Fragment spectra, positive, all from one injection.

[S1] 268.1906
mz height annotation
74.0970 100
229.1589 46
185.1326 35 C14H17+ (loss of CH9NO3)
149.0961 30 C10H13O+
187.1476 28 C14H19+ (loss of CH7NO3)
147.0802 26 C10H11O+
171.1162 22 C13H15+ (loss of C2H11NO3)
201.1275 19 C14H17O+ (loss of CH9NO2)
57.0704 18 C4H9+
95.0856 17 C7H11+
81.0700 15 C6H9+
131.0857 14 C10H11+
69.0704 13 C5H9+
107.0861 12 C8H11+
189.1272 12 C13H17O+ (loss of C2H9NO2)
216.8906 11
105.0700 11 C8H9+
121.1009 10
Annotation: Composition C15H26NO3+; not identified further. Estimated probability 0.91. Retention 5.1 min.

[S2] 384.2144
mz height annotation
384.2138 100 precursor
74.0970 21 C4H12N+
57.0705 2 C4H9+
Annotation: Composition C21H31NNaO4+; not identified further. This ion alone may not settle the call. Estimated probability 0.97. Retention 5.1 min.

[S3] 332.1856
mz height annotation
227.1429 100 C16H19O+
273.1483 30 C17H21O3+ (loss of C2H5NO)
171.0804 25 C12H11O+
228.1467 19
74.0970 19
133.0650 18 C9H9O+
218.9658 18
60.0449 13
81.0702 7 C6H9+
95.0858 7 C7H11+
147.0796 6 C10H11O+
227.1188 6
107.0855 6 C8H11+
109.0643 5 C7H9O+
274.1512 5
109.1010 5 C8H13+
145.1013 5 C11H13+
172.0843 5
Annotation: Composition C19H26NO4+; not identified further. Estimated probability 0.99. Retention 5.1 min.

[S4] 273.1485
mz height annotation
227.1428 100 C16H19O+ (loss of CH2O2)
171.0805 43 C12H11O+
133.0647 36 C9H9O+
147.0802 20 C10H11O+
228.1461 19
219.7493 18
273.1468 17 precursor
107.0492 13 C7H7O+
107.0858 12 C8H11+
159.0797 10 C11H11O+
145.0648 9 C10H9O+
81.0701 9 C6H9+
199.1118 9 C14H15O+ (loss of C3H6O2)
145.1002 7
173.0959 7 C12H13O+
185.0949 7
74.0966 7
95.0861 7 C7H11+
Annotation: Composition C17H21O3+; not identified further. Estimated probability 1.00. Retention 5.1 min.

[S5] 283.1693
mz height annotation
213.1274 100 C15H17O+ (loss of C4H6O)
171.0808 25 C12H11O+
197.1323 20 C15H17+ (loss of C4H6O2)
283.1705 19 precursor
185.0966 17 C13H13O+ (loss of C6H10O)
157.1008 14 C12H13+
71.0496 14 C4H7O+
203.1063 13 C13H15O2+ (loss of C6H8)
214.1299 12
185.1321 12 C14H17+ (loss of C5H6O2)
195.1162 10 C15H15+ (loss of C4H8O2)
143.0848 10 C11H11+
93.0701 10 C7H9+
74.0968 10
159.0799 9 C11H11O+
198.1037 8
225.1272 8 C16H17O+ (loss of C3H6O)
95.0858 8 C7H11+
Annotation: Composition C19H23O2+; not identified further. Estimated probability 0.98. Retention 5.4 min.

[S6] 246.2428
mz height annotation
246.2428 100 precursor
88.0761 14
106.0866 13
124.0872 9
228.2320 8 C14H30NO+ (loss of H2O)
70.0658 6
57.0705 6 C4H9+
102.0916 4
123.0441 4
124.0473 3
71.0859 3 C5H11+
123.0806 2
219.8743 2
219.8487 2
161.0960 2
107.0850 2 C8H11+
119.0858 2
224.9279 2
Annotation: Composition C14H32NO2+; not identified further. Class: Fatty Acyls. Estimated probability 1.00. Retention 5.4 min.

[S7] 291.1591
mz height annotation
123.0443 100 C7H7O2+
245.1537 46 C16H21O2+ (loss of CH2O2)
227.1432 16 C16H19O+ (loss of CH2O2 + H2O)
107.0860 12 C8H11+
291.1591 12 precursor
246.1572 10
124.0476 8
97.0653 8 C6H9O+
217.1588 7 C15H21O+ (loss of C2H2O3)
273.1488 7 C17H21O3+ (loss of H2O)
199.1483 7 C15H19+ (loss of C2H4O4)
185.1323 5 C14H17+
159.1169 5 C12H15+
139.0759 4 C8H11O2+
175.1115 4 C12H15O+
209.1328 4
228.1460 4
147.1172 3
Annotation: C17H23O4+; most likely C17H22O4 as [M+H]+. No structure assigned. Estimated probability 0.97. Retention 5.4 min.
Chance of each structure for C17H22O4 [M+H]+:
CC1(C(=O)O)CCCC2(C)C3CCC(=O)C=C3C(=O)CC12: 0.11
other: 0.89

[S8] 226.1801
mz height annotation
180.1746 100 C12H22N+ (loss of CH2O2)
83.0860 80 C6H11+
226.1800 78 precursor
81.0704 73 C6H9+
95.0860 71 C7H11+
97.1015 58 C7H13+
163.1481 54 C12H19+ (loss of CH5NO2)
69.0705 54 C5H9+
107.0860 49 C8H11+
90.9771 47
121.1013 43
55.0548 41 C4H7+
57.0705 35 C4H9+
67.0549 34 C5H7+
93.0705 32 C7H9+
100.0763 25 C5H10NO+
111.0807 22 C7H11O+
124.1122 22 C8H14N+
Annotation: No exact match. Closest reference: FA 13:1;O2 ([M+H-H2O]+ 227.1642), shifted by -0.9840 (+HN -O). That gives C13H24NO2+. Most simply O replaced by NH (such as acid to amide), position undetermined. The formula is firmer than the structure. Retention 5.5 min.

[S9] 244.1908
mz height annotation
226.1799 100 C13H24NO2+ (loss of H2O)
180.1746 39 C12H22N+ (loss of CH2O2 + H2O)
81.0703 26 C6H9+
83.0860 24 C6H11+
95.0858 23 C7H11+
163.1475 23 C12H19+ (loss of CH7NO3)
107.0858 21 C8H11+
121.1010 19
227.1839 17
124.0871 16
57.0705 15 C4H9+
88.0760 14 C4H10NO+
97.1014 13 C7H13+
69.0704 13 C5H9+
123.0440 12 C7H7O2+
181.1586 12 C12H21O+ (loss of CH5NO2)
67.0548 11 C5H7+
106.0864 11 C4H12NO2+
Annotation: C13H26NO3+; most likely C13H25NO3 as [M+H]+. No structure assigned. Class: Fatty Acyls. Estimated probability 0.94. Retention 5.5 min.
Chance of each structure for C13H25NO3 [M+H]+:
13-amino-13-oxotridecanoic acid, NC(=O)CCCCCCCCCCCC(=O)O (in silico): 0.21
other: 0.79

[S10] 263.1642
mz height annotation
217.1585 100 C15H21O+ (loss of CH2O2)
199.1485 76 C15H19+ (loss of CH2O2 + H2O)
263.1650 59 precursor
95.0858 28 C7H11+
81.0703 24 C6H9+
123.0809 19 C8H11O+
109.1017 16 C8H13+
121.1013 16
218.1629 15
135.1176 13
107.0853 13 C8H11+
149.1327 13 C11H17+
133.1014 12
85.0654 11 C5H9O+
74.0970 11
69.0706 11 C5H9+
157.1015 10 C12H13+
229.9627 10
Annotation: Composition C16H23O3+; not identified further. Estimated probability 1.00. Retention 5.5 min.

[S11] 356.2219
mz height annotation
356.2213 100 precursor
74.0970 78 C4H12N+
251.1791 39 C19H23+
131.0856 22 C10H11+
299.1996 18
316.2256 14
253.1951 12 C19H25+
297.1843 12 C20H25O2+ (loss of C2H5NO)
143.0854 10 C11H11+
157.1012 10 C12H13+
303.3292 9
310.2155 8
314.2090 8
107.0858 8 C8H11+
109.1016 7 C8H13+
195.1166 7 C15H15+
109.0643 7 C7H9O+
90.9772 7
Annotation: Composition C22H30NO3+; not identified further. Estimated probability 0.93. Retention 5.5 min.

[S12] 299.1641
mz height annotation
155.0856 100 C12H11+
299.1628 35 precursor
74.0969 31
253.1579 29
218.1801 27
211.1474 27
107.0859 23 C8H11+
109.1014 16 C8H13+
253.1945 16
156.0880 15
145.1012 14 C11H13+
187.1111 13 C13H15O+
147.0803 12 C10H11O+
147.1164 11 C11H15+
81.0702 11 C6H9+
131.0851 10 C10H11+
133.1002 9
159.1170 9 C12H15+
Annotation: Composition C19H23O3+; not identified further. Estimated probability 1.00. Retention 5.7 min.

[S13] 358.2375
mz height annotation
358.2374 100 precursor
253.1948 27 C19H25+
197.1324 17 C15H17+
299.2001 16 C20H27O2+ (loss of C2H5NO)
121.1014 14
107.0859 13 C8H11+
145.1012 12 C11H13+
301.2163 11 C20H29O2+ (loss of C2H3NO)
211.1480 10 C16H19+
147.1168 10 C11H15+
133.1012 10
193.1221 9 C12H17O2+
95.0859 9 C7H11+
255.2106 8 C19H27+
159.1167 7 C12H15+
93.0703 6 C7H9+
254.1986 6
171.1168 6 C13H15+
Annotation: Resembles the [M+CH3CN+H]+ spectrum of a known compound (C=CC1(C)C=C2C(O)CC3C(C)(C(=O)O)CCCC3(C)C2CC1, m/z 360.2533); the precursor differs by -H2. Ion C22H32NO3+, neutral C20H28O3. Treat the relationship as a lead only. Retention 5.7 min.

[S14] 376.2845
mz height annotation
74.0969 100 C4H12N+
57.0705 10 C4H9+
95.0865 6 C7H11+
119.0851 5 C9H11+
240.9549 5
143.8485 5
109.1011 5 C8H13+
113.0596 4 C6H9O2+
Annotation: Composition C23H38NO3+; not identified further. Estimated probability 0.99. Retention 5.7 min.

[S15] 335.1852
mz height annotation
127.0755 100 C7H11O2+
99.0809 56 C6H11O+
271.1697 29 C18H23O2+ (loss of CH2O2 + H2O)
243.1742 26 C17H23O+ (loss of C2H4O4)
289.1797 23 C18H25O3+ (loss of CH2O2)
74.0971 22
199.1121 19 C14H15O+
217.1231 17 C14H17O2+
81.0703 17 C6H9+
163.1113 13 C11H15O+
159.1167 13 C12H15+
119.0857 13 C9H11+
145.1011 12 C11H13+
107.0857 12 C8H11+
171.1169 12 C13H15+
95.0859 10 C7H11+
225.1641 10 C17H21+
135.0803 9 C9H11O+
Annotation: Composition C19H27O5+; not identified further. Estimated probability 0.97. Retention 5.8 min.

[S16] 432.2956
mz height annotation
74.0970 100
218.1159 19
57.0705 16 C4H9+
71.0860 9 C5H11+
303.3253 7
149.0232 6 C8H5O3+
85.1016 6 C6H13+
75.1002 5
89.0600 5 C4H9O2+
80.9481 5
295.0406 4
71.0614 3
199.9257 3
Annotation: Composition C22H42NO7+; not identified further. Estimated probability 0.99. Retention 5.8 min.

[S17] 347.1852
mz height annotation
329.1744 100 C20H25O4+ (loss of H2O)
201.0909 59 C13H13O2+
301.1792 29 C19H25O3+ (loss of CH2O2)
330.1782 26
261.1486 15 C16H21O3+ (loss of C4H6O2)
74.0971 14
263.1280 13 C15H19O4+ (loss of C5H8O)
331.1867 12
283.1695 12 C19H23O2+ (loss of CH2O2 + H2O)
193.1222 11 C12H17O2+
217.8207 11
227.1067 10 C15H15O2+
199.1116 9 C14H15O+
217.1221 9 C14H17O2+
202.0941 8
147.1167 8 C11H15+
255.1743 8 C18H23O+ (loss of C2H4O4)
241.1586 8 C17H21O+
Annotation: Composition C20H27O5+; not identified further. Estimated probability 1.00. Retention 5.9 min.

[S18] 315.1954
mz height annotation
269.1896 100 C19H25O+ (loss of CH2O2)
227.1429 67 C16H19O+ (loss of C4H8O2)
149.0961 64 C10H13O+
171.0804 52 C12H11O+
270.1919 26
213.1277 25 C15H17O+
175.1115 21 C12H15O+
315.1945 18 precursor
297.1841 16
74.0970 15
187.1111 15 C13H15O+
95.0859 15 C7H11+
228.1472 13
159.0799 11 C11H11O+
189.1265 10
255.1364 10
219.7436 10
185.0954 10 C13H13O+
Annotation: C20H27O3+; most likely C20H26O3 as [M+H]+. No structure assigned. Estimated probability 0.94. Retention 5.9 min.

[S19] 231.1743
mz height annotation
231.1740 100 precursor
173.1323 94 C13H17+ (loss of C3H6O)
121.1014 60
213.1635 57 C16H21+ (loss of H2O)
157.1011 32 C12H13+ (loss of C4H10O)
95.0859 28 C7H11+
123.0807 28 C8H11O+
93.0703 28 C7H9+
131.0857 23 C10H11+
81.0703 23 C6H9+
105.0700 20 C8H9+
107.0857 20 C8H11+
217.9782 20
149.0960 19 C10H13O+ (loss of C6H10)
171.1161 19 C13H15+ (loss of C3H8O)
145.1016 19 C11H13+ (loss of C5H10O)
147.1167 18 C11H15+ (loss of C5H8O)
107.0493 18 C7H7O+
Annotation: Composition C16H23O+; not identified further. Estimated probability 1.00. Retention 5.9 min.

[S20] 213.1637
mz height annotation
213.1637 100 precursor
157.1012 74 C12H13+ (loss of C4H8)
171.1167 25 C13H15+ (loss of C3H6)
143.0859 20 C11H11+ (loss of C5H10)
145.1012 16 C11H13+ (loss of C5H8)
95.0857 16 C7H11+
131.0856 16 C10H11+ (loss of C6H10)
74.0969 15
81.0704 15 C6H9+
83.0859 11 C6H11+
158.1045 11
80.9483 10
185.1320 9 C14H17+ (loss of C2H4)
69.0705 9 C5H9+
105.0700 9 C8H9+
88.0763 9
133.1013 7
141.0008 7
Annotation: Composition C16H21+; not identified further. Estimated probability 1.00. Retention 5.9 min.

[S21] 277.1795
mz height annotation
123.0805 100 C8H11O+
231.1741 96 C16H23O+ (loss of CH2O2)
277.1795 81 precursor
121.1013 74
109.0650 60 C7H9O+
213.1635 40 C16H21+ (loss of CH2O2 + H2O)
139.1116 29 C9H15O+
97.0652 21 C6H9O+
173.1324 20 C13H17+
232.1777 18
111.0807 16 C7H11O+
167.1065 15 C10H15O2+
95.0859 14 C7H11+
149.0961 12 C10H13O+
81.0703 10 C6H9+
124.0839 9
109.1013 9 C8H13+
121.0649 9 C8H9O+
Annotation: C17H25O3+; most likely C17H24O3 as [M+H]+. No structure assigned. Estimated probability 0.98. Retention 5.9 min.
Chance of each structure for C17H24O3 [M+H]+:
13-Keto-8(14)-Podocarpen-18-oic acid, CC1(C(=O)O)CCCC2(C)C3CCC(=O)C=C3CCC12: 0.55
CC1(C(=O)O)CCC2C(CCC3=CC(=O)CCC32C)C1: 0.04
CC(C)=C1CC(C)(C(=O)O)C23CCCC12CC(=O)CC3: 0.03
other: 0.38

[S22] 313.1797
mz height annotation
159.0804 100 C11H11O+
313.1794 78 precursor
185.0960 46 C13H13O+
160.0838 15
267.1740 13 C19H23O+ (loss of CH2O2)
145.0650 8 C10H9O+
157.1013 8 C12H13+
187.1120 8 C13H15O+
197.0950 7
74.0969 7
252.1506 7
211.1119 7 C15H15O+
269.1894 6 C19H25O+ (loss of CO2)
186.0997 6
218.1744 6
95.0858 6 C7H11+
107.0857 6 C8H11+
161.0961 6 C11H13O+
Annotation: Composition C20H25O3+; not identified further. Class: Prenol lipids. Estimated probability 1.00. Retention 6.0 min.

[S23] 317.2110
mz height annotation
203.1064 100 C13H15O2+
317.2107 42 precursor
74.0971 28
109.1012 22 C8H13+
271.2052 22 C19H27O+ (loss of CH2O2)
81.0704 15 C6H9+
95.0859 15 C7H11+
149.0960 15 C10H13O+
204.1094 13
157.1013 13 C12H13+
119.0852 12 C9H11+
215.1056 12
121.1009 12
59.0497 11 C3H7O+
147.1168 11 C11H15+
243.2103 11 C18H27+ (loss of C2H2O3)
143.0854 11 C11H11+
133.1006 11
Annotation: Composition C20H29O3+; not identified further. Estimated probability 1.00. Retention 6.0 min.

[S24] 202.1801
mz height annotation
174.1852 100 C10H24NO+ (loss of CO)
184.1688 30
202.1797 19 precursor
72.0449 17 C3H6NO+
57.0705 15 C4H9+
175.1886 13
156.1749 13 C10H22N+ (loss of CH2O2)
133.1006 12
73.0288 11 C3H5O2+
62.0607 10 C2H8NO+
95.0857 10 C7H11+
105.0700 10 C8H9+ (loss of C3H15NO2)
57.0341 9 C3H5O+
147.1164 9
113.9640 8
81.0703 8 C6H9+
121.1008 8
161.0956 7
Annotation: C11H24NO2+; most likely C11H23NO2 as [M+H]+. No structure assigned. Class: Carboxylic acids and derivatives. Estimated probability 0.94. Retention 6.0 min.
Chance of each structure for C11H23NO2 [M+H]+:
CCCCCCCCN(C=O)CCO (in silico): 0.19
other: 0.81

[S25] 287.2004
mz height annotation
227.1429 100 C16H19O+ (loss of C3H8O)
165.0910 65 C10H13O2+
90.9771 39
171.0805 31 C12H11O+
109.1012 24 C8H13+
287.1995 23 precursor
228.1461 21
95.0858 18 C7H11+
81.0703 18 C6H9+
147.0801 17 C10H11O+
107.0858 16 C8H11+
133.0645 15 C9H9O+
185.0959 15 C13H13O+
159.1164 12 C12H15+
166.0952 10
159.0797 10 C11H11O+
74.0967 10
145.1012 9 C11H13+
Annotation: Composition C19H27O2+; not identified further. Estimated probability 1.00. Retention 6.0 min.

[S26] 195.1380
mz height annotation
81.0704 100 C6H9+
67.0548 49 C5H7+
93.0703 41 C7H9+
95.0860 27 C7H11+
135.1169 26
81.0340 25 C5H5O+
107.0858 23 C8H11+ (loss of C4H8O2)
154.1589 22
79.0548 22 C6H7+
133.1012 20
91.0548 20 C7H7+
195.1379 20 precursor
69.0705 17 C5H9+
149.1327 16 C11H17+ (loss of CH2O2)
83.0497 14 C5H7O+
137.1327 13 C10H17+ (loss of C2H2O2)
97.0652 13 C6H9O+ (loss of C6H10O)
159.1167 13 C12H15+ (loss of 2 H2O)
Annotation: Composition C12H19O2+; not identified further. Estimated probability 1.00. Retention 6.0 min.

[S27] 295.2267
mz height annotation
111.0807 100 C7H11O+
81.0705 55 C6H9+
55.0186 51 C3H3O+
67.0548 50 C5H7+
277.2162 40 C18H29O2+ (loss of H2O)
95.0859 38 C7H11+
83.0860 37 C6H11+
151.1120 35 C10H15O+
133.1016 35
93.0704 34 C7H9+
71.0861 32 C5H11+
55.0549 32 C4H7+
165.1273 31 C11H17O+
69.0704 29 C5H9+
105.0699 24 C8H9+
109.1013 24 C8H13+
147.1167 24 C11H15+
91.0545 23 C7H7+
Annotation: Composition C18H31O3+; not identified further. Estimated probability 1.00. Retention 6.1 min.

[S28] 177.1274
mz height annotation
177.1273 100 precursor
133.1011 34
93.0702 34 C7H9+ (loss of C5H8O)
159.1169 33 C12H15+ (loss of H2O)
88.0221 30
81.0704 25 C6H9+ (loss of C6H8O)
174.9848 24
131.0857 21 C10H11+ (loss of C2H6O)
105.0701 20 C8H9+ (loss of C4H8O)
91.0545 19 C7H7+ (loss of C5H10O)
121.1012 19
119.0492 17 C8H7O+ (loss of C4H10)
155.9757 17
59.0499 17 C3H7O+
79.0547 16 C6H7+ (loss of C6H10O)
95.0860 16 C7H11+ (loss of C5H6O)
107.0857 16 C8H11+ (loss of C4H6O)
119.0859 15 C9H11+ (loss of C3H6O)
Annotation: Composition C12H17O+; not identified further. Estimated probability 1.00. Retention 6.1 min.

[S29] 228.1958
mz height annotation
95.0860 100 C7H11+
212.0653 81
109.1014 56 C8H13+
81.0704 52 C6H9+
83.0861 44 C6H11+
67.0549 37 C5H7+
55.0549 33 C4H7+
175.1481 32 C13H19+ (loss of 2 H2O + NH3)
97.1015 26 C7H13+
69.0705 21 C5H9+
119.0855 17 C9H11+
133.1012 16
213.0680 13
93.0700 13 C7H9+
107.0854 13 C8H11+
193.1586 11 C13H21O+ (loss of H2O + NH3)
123.1169 11 C9H15+
147.1163 10 C11H15+ (loss of C2H11NO2)
Annotation: Composition C13H26NO2+; not identified further. Estimated probability 1.00. Retention 6.2 min.

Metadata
Source given for the study: environmental samples
Acquired on: Q Exactive HF
Preparation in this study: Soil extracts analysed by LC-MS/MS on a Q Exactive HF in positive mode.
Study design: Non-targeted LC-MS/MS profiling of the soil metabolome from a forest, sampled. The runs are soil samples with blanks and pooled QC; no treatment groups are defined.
Method: positive mode LC-MS/MS, Q Exactive HF
Material: forest soil
Setting: forest
Study: Tuebingen Forest Soil Meta-Metabolome
Repository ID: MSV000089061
